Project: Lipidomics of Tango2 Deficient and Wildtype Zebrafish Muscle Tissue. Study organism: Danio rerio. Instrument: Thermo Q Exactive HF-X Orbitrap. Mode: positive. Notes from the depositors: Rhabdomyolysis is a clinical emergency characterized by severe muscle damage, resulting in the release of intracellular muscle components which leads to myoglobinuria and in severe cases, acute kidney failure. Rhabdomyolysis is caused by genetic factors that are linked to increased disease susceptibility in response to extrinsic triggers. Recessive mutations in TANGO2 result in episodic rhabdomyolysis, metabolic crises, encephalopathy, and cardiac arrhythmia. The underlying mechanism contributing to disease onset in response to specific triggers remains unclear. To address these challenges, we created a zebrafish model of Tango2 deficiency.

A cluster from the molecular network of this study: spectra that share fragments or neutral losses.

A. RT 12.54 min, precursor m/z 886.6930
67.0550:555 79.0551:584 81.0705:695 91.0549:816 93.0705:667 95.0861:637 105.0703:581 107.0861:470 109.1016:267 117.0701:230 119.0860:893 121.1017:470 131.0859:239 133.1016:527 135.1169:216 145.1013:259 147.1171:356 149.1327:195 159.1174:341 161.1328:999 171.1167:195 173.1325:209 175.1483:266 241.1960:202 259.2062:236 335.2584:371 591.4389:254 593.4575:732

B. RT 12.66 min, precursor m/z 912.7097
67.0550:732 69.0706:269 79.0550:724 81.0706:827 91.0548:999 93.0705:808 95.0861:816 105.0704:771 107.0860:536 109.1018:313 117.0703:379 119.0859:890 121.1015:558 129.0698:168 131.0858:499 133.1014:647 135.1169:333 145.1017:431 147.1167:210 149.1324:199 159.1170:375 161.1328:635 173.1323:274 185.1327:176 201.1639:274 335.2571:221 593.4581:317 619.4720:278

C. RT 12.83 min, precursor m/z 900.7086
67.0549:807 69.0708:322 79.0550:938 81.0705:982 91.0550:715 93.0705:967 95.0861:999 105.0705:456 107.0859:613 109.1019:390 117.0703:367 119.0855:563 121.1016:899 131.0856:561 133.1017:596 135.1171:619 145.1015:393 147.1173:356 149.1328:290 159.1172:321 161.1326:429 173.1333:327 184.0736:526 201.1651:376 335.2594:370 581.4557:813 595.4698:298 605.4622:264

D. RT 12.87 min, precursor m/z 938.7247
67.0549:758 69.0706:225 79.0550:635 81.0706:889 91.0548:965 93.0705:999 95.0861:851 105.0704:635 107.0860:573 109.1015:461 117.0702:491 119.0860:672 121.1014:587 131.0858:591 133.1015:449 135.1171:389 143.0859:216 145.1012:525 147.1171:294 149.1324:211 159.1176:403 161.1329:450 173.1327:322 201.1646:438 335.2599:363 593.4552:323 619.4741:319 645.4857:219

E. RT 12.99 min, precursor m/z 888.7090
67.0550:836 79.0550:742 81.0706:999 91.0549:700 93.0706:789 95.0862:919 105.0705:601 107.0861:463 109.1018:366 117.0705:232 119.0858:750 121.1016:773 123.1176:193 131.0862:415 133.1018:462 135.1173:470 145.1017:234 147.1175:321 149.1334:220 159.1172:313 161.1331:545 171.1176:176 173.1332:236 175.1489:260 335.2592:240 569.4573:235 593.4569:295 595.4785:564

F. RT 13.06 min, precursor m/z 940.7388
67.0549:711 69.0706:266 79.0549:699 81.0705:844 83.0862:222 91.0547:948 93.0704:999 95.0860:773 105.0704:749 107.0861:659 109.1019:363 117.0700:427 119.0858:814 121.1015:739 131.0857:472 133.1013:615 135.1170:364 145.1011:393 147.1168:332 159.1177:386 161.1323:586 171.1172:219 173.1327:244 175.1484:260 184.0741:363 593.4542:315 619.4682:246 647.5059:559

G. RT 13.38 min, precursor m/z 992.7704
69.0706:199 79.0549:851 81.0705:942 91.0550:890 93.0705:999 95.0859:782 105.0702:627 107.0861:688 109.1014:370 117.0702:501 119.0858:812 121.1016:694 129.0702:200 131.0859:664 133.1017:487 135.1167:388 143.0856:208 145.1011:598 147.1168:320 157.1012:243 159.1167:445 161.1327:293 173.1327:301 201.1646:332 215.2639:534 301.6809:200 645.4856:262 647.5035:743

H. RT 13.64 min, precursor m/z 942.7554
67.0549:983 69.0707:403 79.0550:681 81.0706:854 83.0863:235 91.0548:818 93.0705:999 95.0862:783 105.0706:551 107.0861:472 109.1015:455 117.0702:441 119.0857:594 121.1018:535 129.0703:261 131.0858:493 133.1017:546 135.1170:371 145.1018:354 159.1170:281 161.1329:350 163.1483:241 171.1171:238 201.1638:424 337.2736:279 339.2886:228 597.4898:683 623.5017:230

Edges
D vs B: delta m/z 26.0150, +C2H2
H vs D: delta m/z 4.0307, +H4
F vs D: delta m/z 2.0142, +H2
G vs D: delta m/z 54.0457, +C4H6
D vs E: delta m/z 50.0157, +C4H2
D vs C: delta m/z 38.0161, +C3H2
D vs A: delta m/z 52.0317, +C4H4

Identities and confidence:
D: [M+NH4]+ of TG 58:13, C61H92O6 (rule-based lipid annotation).
B: Fragments: 119.0859 C9H11+, 95.0861 C7H11+, 91.0548 C7H7+, 81.0706 C6H9+. Best ion formula, uncertain: C59H94NO6+.
H: Likely formula C61H96O6 ([M+NH4]+, ion C61H100NO6+).
F: Level 3: C61H94O6 | [M+NH4]+ | TG 58:12 or isomer.
G: Likely formula C65H98O6 ([M+NH4]+, ion C65H102NO6+). Class: Glycerolipids.
E: Fragment formulas: 121.1016 C9H13+, 119.0858 C9H11+, 95.0862 C7H11+, 93.0706 C7H9+, 81.0706 C6H9+, 67.0550 C5H7+. Composition C57H94NO6+; not identified further.
C: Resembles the [M+NH4]+ spectrum of TG 60:12 (m/z 968.7702); the precursor differs by -C5H8. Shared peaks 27, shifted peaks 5. Ion C58H94NO6+, neutral C58H90O6. The scaffold is a hypothesis.
A: Fragment formulas: 161.1328 C12H17+, 119.0860 C9H11+, 91.0549 C7H7+. Likely formula C57H88O6 ([M+NH4]+, ion C57H92NO6+). Class: Glycerolipids.
